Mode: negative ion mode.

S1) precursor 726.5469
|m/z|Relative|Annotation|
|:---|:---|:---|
|196.0383|4||
|279.2333|100|C18H31O2-|
|281.2476|3||
|464.3143|11|C23H47NO6P-|
|726.5493|10|C41H77NO7P- precursor|
-> Ion C41H77NO7P-, likely [M-H]- of C41H78NO7P; structure open.

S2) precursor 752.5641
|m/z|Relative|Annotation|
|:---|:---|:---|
|98.0099|6||
|305.2490|100|C20H33O2-|
|307.2640|10|C20H35O2-|
|333.2798|38|C22H37O2-|
|506.1196|6||
|677.3719|7||
-> Ion C43H79NO7P-, likely [M-H]- of C43H80NO7P; structure open.

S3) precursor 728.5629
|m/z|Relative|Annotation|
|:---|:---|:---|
|90.9066|4||
|281.2489|100|C18H33O2-|
|464.3135|7|C23H47NO6P-|
|626.5135|4||
|728.5588|5|C41H79NO7P- precursor|
-> Ion C41H79NO7P-, likely [M-H]- of C41H80NO7P; structure open.

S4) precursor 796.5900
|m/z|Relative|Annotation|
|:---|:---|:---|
|87.8775|9||
|98.9498|7||
|237.0181|9|C7H10O7P-|
|279.2327|33|C18H31O2-|
|281.2482|17|C18H33O2-|
|307.2652|100|C20H35O2-|
|309.2811|69|C20H37O2-|
|333.2780|16||
|528.3058|9||
|796.5891|18|C45H83NO8P- precursor|
-> Ion C45H83NO8P-, likely [M-H]- of C45H84NO8P; structure open. Likely class: Glycerophospholipids.

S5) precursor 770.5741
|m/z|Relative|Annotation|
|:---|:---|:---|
|118.0334|3||
|152.9170|3||
|156.1807|4||
|247.7340|4||
|281.2485|15|C18H33O2-|
|283.2651|27|C18H35O2-|
|307.2643|100|C20H35O2-|
|770.5753|4|C43H81NO8P- precursor|
-> Ion C43H81NO8P-, likely [M-H]- of C43H82NO8P; structure open. Likely class: Glycerophospholipids.

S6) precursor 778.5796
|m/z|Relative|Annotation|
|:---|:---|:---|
|55.9865|13||
|72.0478|14||
|107.0897|20||
|305.2497|100|C20H33O2-|
|331.2645|95|C22H35O2-|
|333.2796|23|C22H37O2-|
|432.8401|18||
|465.9526|26||
|500.9091|18||
|609.4654|21|C36H66O5P-|
-> Ion C45H81NO7P-, likely [M-H]- of C45H82NO7P; structure open.

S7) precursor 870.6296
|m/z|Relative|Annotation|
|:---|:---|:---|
|78.9586|27|O3P-|
|90.8695|4||
|96.9696|20|H2O4P-|
|152.9962|48|C3H6O5P-|
|168.0603|4||
|281.2488|39|C18H33O2-|
|335.6736|5||
|365.3429|100|C24H45O2-|
|417.2390|9||
|442.8154|5||
|448.2857|5||
|501.3358|22|C27H50O6P-|
|519.3460|5|C27H52O7P-|
|783.5956|30||
-> Level 3: PS 18:1_24:1 | C48H90NO10P | [M-H]-. Double-bond positions are not determined.

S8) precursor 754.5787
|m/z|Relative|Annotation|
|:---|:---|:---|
|54.0406|5||
|90.9739|6||
|118.1001|6||
|194.9731|6||
|281.2487|60|C18H33O2-|
|307.2640|33|C20H35O2-|
|309.2806|100|C20H37O2-|
|335.2957|23|C22H39O2-|
|435.0746|7||
|444.2882|8|C23H43NO5P-|
|465.9853|8||
|469.7611|6||
|651.8748|7||
|754.5701|12|C43H81NO7P- precursor|
-> Ion C43H81NO7P-, likely [M-H]- of C43H82NO7P; structure open.

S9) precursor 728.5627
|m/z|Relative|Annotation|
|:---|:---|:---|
|253.2179|16|C16H29O2-|
|281.2489|100|C18H33O2-|
|336.8876|4||
|464.3147|8|C23H47NO6P-|
|728.5624|12|C41H79NO7P- precursor|
-> Ion C41H79NO7P-, likely [M-H]- of C41H80NO7P; structure open.

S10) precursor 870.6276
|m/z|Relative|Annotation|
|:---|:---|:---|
|60.8874|5||
|78.9587|26|O3P-|
|81.0841|4||
|96.9697|5|H2O4P-|
|152.9962|50|C3H6O5P-|
|281.2484|45|C18H33O2-|
|338.7647|5||
|365.3424|100|C24H45O2-|
|442.8053|9||
|460.8163|11||
|501.3369|30|C27H50O6P-|
|519.3455|9|C27H52O7P-|
|783.5965|29||
|870.6210|5|C48H89NO10P- precursor|
-> PS 18:1_24:1, C48H90NO10P, [M-H]-; phosphatidylserine by its class-specific fragments.

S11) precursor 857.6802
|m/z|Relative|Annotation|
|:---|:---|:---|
|78.9588|26|O3P-|
|96.9696|3||
|168.0433|60|C4H11NO4P-|
|797.6585|100||
|798.6589|4||
-> Level 3: SM 42:2;O2 | C47H93N2O6P | [M+HCOO]-.

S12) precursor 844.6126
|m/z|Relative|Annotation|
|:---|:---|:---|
|78.9587|24|O3P-|
|96.9696|4||
|152.9961|68|C3H6O5P-|
|253.2176|16|C16H29O2-|
|281.2486|34|C18H33O2-|
|339.3269|100|C22H43O2-|
|367.3576|35|C24H47O2-|
|417.2413|4|C21H38O6P-|
|475.3200|27|C25H48O6P-|
|493.3311|15|C25H50O7P-|
|503.3510|11|C27H52O6P-|
|625.6149|3||
|757.5802|45||
|844.6094|5|C46H87NO10P- precursor|
-> Lipid: PS 40:1 (C46H88NO10P, [M-H]-).

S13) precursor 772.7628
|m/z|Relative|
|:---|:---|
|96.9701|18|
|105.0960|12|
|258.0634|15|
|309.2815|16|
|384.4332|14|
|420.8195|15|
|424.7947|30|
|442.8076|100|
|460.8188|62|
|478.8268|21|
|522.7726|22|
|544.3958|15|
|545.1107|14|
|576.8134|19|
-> Unassigned.

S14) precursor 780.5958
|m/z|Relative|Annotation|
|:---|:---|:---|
|123.1277|3||
|304.2783|3||
|305.2487|16|C20H33O2-|
|333.2804|100|C22H37O2-|
|446.3023|4||
|638.9316|3||
|776.5356|3||
|780.5977|4|C45H83NO7P- precursor|
-> Ion C45H83NO7P-, likely [M-H]- of C45H84NO7P; structure open.

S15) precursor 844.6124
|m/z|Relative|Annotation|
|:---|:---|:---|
|78.9589|38|O3P-|
|152.9960|82|C3H6O5P-|
|236.1982|20||
|339.3257|100|C22H43O2-|
|367.3550|39||
|475.3235|26||
|593.4815|23|C36H65O6-|
|744.0732|22||
|757.5742|33|C43H82O8P- loss of C3H5NO2|
-> Ion C46H87NO10P-, likely [M-H]- of C46H88NO10P; structure open.

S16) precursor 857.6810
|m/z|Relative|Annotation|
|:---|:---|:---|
|68.8882|5||
|78.9586|11|O3P-|
|168.0432|43|C4H11NO4P-|
|343.8252|5||
|640.1680|7||
|734.7047|5|C47H92NO4-|
|790.1998|6||
|797.6570|100|C46H90N2O6P- loss of C2H4O2|
|798.6588|7||
|833.7537|6||
-> sphingomyelin; SM 42:2;O2; C47H93N2O6P; [M+HCOO]-.

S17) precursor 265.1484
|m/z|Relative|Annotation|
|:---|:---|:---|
|96.9601|28|HO4S-|
|265.1481|100|C12H25O4S- precursor|
-> Ion C12H25O4S-, likely [M-H]- of C12H26O4S; structure open.
Candidates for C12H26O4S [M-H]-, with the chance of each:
Dodecyl sulfate, CCCCCCCCCCCCOS(=O)(=O)O (0.30)
dodecan-5-yl hydrogen sulfate, CCCCCCCC(CCCC)OS(=O)(=O)O (0.05)
dodecan-4-yl hydrogen sulfate, CCCCCCCCC(CCC)OS(=O)(=O)O (0.04)
2-butyloctyl hydrogen sulfate, CCCCCCC(CCCC)COS(=O)(=O)O (0.04)
dodecan-6-yl hydrogen sulfate, CCCCCCC(CCCCC)OS(=O)(=O)O (0.03)
other (0.54)

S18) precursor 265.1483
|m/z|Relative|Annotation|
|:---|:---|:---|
|96.9601|25|HO4S-|
|115.1485|1||
|235.2772|1||
|265.1481|100|C12H25O4S- precursor|
-> Ion C12H25O4S-, likely [M-H]- of C12H26O4S; structure open. Likely class: Organic sulfuric acids and derivatives.
Candidates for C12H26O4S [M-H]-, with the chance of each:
Dodecyl sulfate, CCCCCCCCCCCCOS(=O)(=O)O (0.30)
dodecan-5-yl hydrogen sulfate, CCCCCCCC(CCCC)OS(=O)(=O)O (0.04)
dodecan-4-yl hydrogen sulfate, CCCCCCCCC(CCC)OS(=O)(=O)O (0.04)
dodecan-6-yl hydrogen sulfate, CCCCCCC(CCCCC)OS(=O)(=O)O (0.03)
other (0.59)

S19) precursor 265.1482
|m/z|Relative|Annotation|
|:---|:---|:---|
|96.9601|28|HO4S-|
|265.1480|100|C12H25O4S- precursor|
-> Ion C12H25O4S-, likely [M-H]- of C12H26O4S; structure open.
Candidates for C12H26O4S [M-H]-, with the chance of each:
Dodecyl sulfate, CCCCCCCCCCCCOS(=O)(=O)O (0.30)
dodecan-5-yl hydrogen sulfate, CCCCCCCC(CCCC)OS(=O)(=O)O (0.04)
other (0.66)

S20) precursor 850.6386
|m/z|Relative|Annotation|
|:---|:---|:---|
|63.9195|5||
|64.0927|5||
|196.0379|9|C5H11NO5P-|
|305.2486|100|C20H33O2-|
|365.3427|38|C24H45O2-|
|493.2652|7||
-> PE 20:3_24:1, C49H90NO8P, [M-H]-; phosphatidylethanolamine by its class-specific fragments. Chain lengths come from the fragments; sn-positions and double-bond positions are open.

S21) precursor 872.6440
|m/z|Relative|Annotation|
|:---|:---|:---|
|78.9588|20|O3P-|
|96.9695|6|H2O4P-|
|152.9960|39|C3H6O5P-|
|171.0073|3||
|281.2492|39|C18H33O2-|
|367.3584|100|C24H47O2-|
|368.3587|4||
|417.2400|5|C21H38O6P-|
|503.3523|36|C27H52O6P-|
|521.3625|11|C27H54O7P-|
|535.7335|3||
|542.2762|3||
|644.1851|3||
|785.6091|36|C45H86O8P- loss of C3H5NO2|
-> Level 3: PS 18:1_24:0 | C48H92NO10P | [M-H]-.

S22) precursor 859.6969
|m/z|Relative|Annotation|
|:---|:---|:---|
|78.8743|5||
|78.9588|34|O3P-|
|96.9695|13|H2O4P-|
|168.0434|49|C4H11NO4P-|
|176.9364|9||
|194.9467|7||
|409.9088|6||
|431.7228|6||
|530.0204|9||
|541.9376|9||
|700.4432|9||
|799.6698|100|C46H92N2O6P- loss of C2H4O2|
-> Lipid: SM 42:1;O2 (C47H95N2O6P, [M+HCOO]-).

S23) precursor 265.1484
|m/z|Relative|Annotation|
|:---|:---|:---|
|96.9601|28|HO4S-|
|265.1481|100|C12H25O4S- precursor|
-> Ion C12H25O4S-, likely [M-H]- of C12H26O4S; structure open.
Candidates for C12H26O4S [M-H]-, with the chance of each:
Dodecyl sulfate, CCCCCCCCCCCCOS(=O)(=O)O (0.30)
dodecan-5-yl hydrogen sulfate, CCCCCCCC(CCCC)OS(=O)(=O)O (0.04)
dodecan-4-yl hydrogen sulfate, CCCCCCCCC(CCC)OS(=O)(=O)O (0.04)
dodecan-6-yl hydrogen sulfate, CCCCCCC(CCCCC)OS(=O)(=O)O (0.03)
other (0.59)

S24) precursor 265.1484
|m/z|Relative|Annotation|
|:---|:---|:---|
|96.9601|31|HO4S-|
|265.1481|100|C12H25O4S- precursor|
-> Ion C12H25O4S-, likely [M-H]- of C12H26O4S; structure open.
Candidates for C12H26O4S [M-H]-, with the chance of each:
Dodecyl sulfate, CCCCCCCCCCCCOS(=O)(=O)O (0.30)
dodecan-5-yl hydrogen sulfate, CCCCCCCC(CCCC)OS(=O)(=O)O (0.04)
dodecan-4-yl hydrogen sulfate, CCCCCCCCC(CCC)OS(=O)(=O)O (0.03)
other (0.63)

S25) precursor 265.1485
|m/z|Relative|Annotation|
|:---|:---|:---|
|96.9602|24|HO4S-|
|265.1483|100|C12H25O4S- precursor|
-> Ion C12H25O4S-, likely [M-H]- of C12H26O4S; structure open.
Candidates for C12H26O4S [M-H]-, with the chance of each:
Dodecyl sulfate, CCCCCCCCCCCCOS(=O)(=O)O (0.30)
dodecan-5-yl hydrogen sulfate, CCCCCCCC(CCCC)OS(=O)(=O)O (0.04)
dodecan-4-yl hydrogen sulfate, CCCCCCCCC(CCC)OS(=O)(=O)O (0.03)
other (0.63)

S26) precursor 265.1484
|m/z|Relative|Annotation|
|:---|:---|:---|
|96.9601|28|HO4S-|
|265.1480|100|C12H25O4S- precursor|
-> Ion C12H25O4S-, likely [M-H]- of C12H26O4S; structure open.
Candidates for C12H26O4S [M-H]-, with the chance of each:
Dodecyl sulfate, CCCCCCCCCCCCOS(=O)(=O)O (0.30)
dodecan-5-yl hydrogen sulfate, CCCCCCCC(CCCC)OS(=O)(=O)O (0.05)
dodecan-4-yl hydrogen sulfate, CCCCCCCCC(CCC)OS(=O)(=O)O (0.04)
2-butyloctyl hydrogen sulfate, CCCCCCC(CCCC)COS(=O)(=O)O (0.04)
dodecan-6-yl hydrogen sulfate, CCCCCCC(CCCCC)OS(=O)(=O)O (0.03)
other (0.54)

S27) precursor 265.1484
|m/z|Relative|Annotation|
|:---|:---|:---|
|96.9601|29|HO4S-|
|223.0372|1||
|265.1480|100|C12H25O4S- precursor|
-> Ion C12H25O4S-, likely [M-H]- of C12H26O4S; structure open.
Candidates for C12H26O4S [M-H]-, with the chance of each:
Dodecyl sulfate, CCCCCCCCCCCCOS(=O)(=O)O (0.30)
dodecan-5-yl hydrogen sulfate, CCCCCCCC(CCCC)OS(=O)(=O)O (0.04)
dodecan-4-yl hydrogen sulfate, CCCCCCCCC(CCC)OS(=O)(=O)O (0.03)
dodecan-6-yl hydrogen sulfate, CCCCCCC(CCCCC)OS(=O)(=O)O (0.03)
other (0.60)

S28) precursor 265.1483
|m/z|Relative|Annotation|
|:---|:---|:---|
|96.9601|27|HO4S-|
|143.1498|1||
|225.8011|1||
|242.1088|1||
|265.1484|100|C12H25O4S- precursor|
-> Ion C12H25O4S-, likely [M-H]- of C12H26O4S; structure open. Likely class: Organic sulfuric acids and derivatives.
Candidates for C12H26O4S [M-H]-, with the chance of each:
Dodecyl sulfate, CCCCCCCCCCCCOS(=O)(=O)O (0.30)
dodecan-5-yl hydrogen sulfate, CCCCCCCC(CCCC)OS(=O)(=O)O (0.04)
dodecan-4-yl hydrogen sulfate, CCCCCCCCC(CCC)OS(=O)(=O)O (0.03)
other (0.63)

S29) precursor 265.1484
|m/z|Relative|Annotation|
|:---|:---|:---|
|96.9601|30|HO4S-|
|265.1482|100|C12H25O4S- precursor|
-> Ion C12H25O4S-, likely [M-H]- of C12H26O4S; structure open.
Candidates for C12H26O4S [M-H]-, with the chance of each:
Dodecyl sulfate, CCCCCCCCCCCCOS(=O)(=O)O (0.30)
dodecan-5-yl hydrogen sulfate, CCCCCCCC(CCCC)OS(=O)(=O)O (0.04)
dodecan-4-yl hydrogen sulfate, CCCCCCCCC(CCC)OS(=O)(=O)O (0.04)
dodecan-6-yl hydrogen sulfate, CCCCCCC(CCCCC)OS(=O)(=O)O (0.03)
2-methylundecyl hydrogen sulfate, CCCCCCCCCC(C)COS(=O)(=O)O (0.03)
other (0.56)

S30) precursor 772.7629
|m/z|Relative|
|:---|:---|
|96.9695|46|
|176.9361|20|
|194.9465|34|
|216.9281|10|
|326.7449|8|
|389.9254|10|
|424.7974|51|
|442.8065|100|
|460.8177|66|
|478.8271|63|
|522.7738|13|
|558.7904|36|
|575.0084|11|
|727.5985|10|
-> No confident match or formula.

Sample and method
Species: Homo sapiens
Mass spectrometer: Thermo Q Exactive Orbitrap
Method: negative polarity, reversed-phase C18
Extract: butanol-methanol (1:1)
Material: LNCaP AI cells
Strain: LNCaP AI
Run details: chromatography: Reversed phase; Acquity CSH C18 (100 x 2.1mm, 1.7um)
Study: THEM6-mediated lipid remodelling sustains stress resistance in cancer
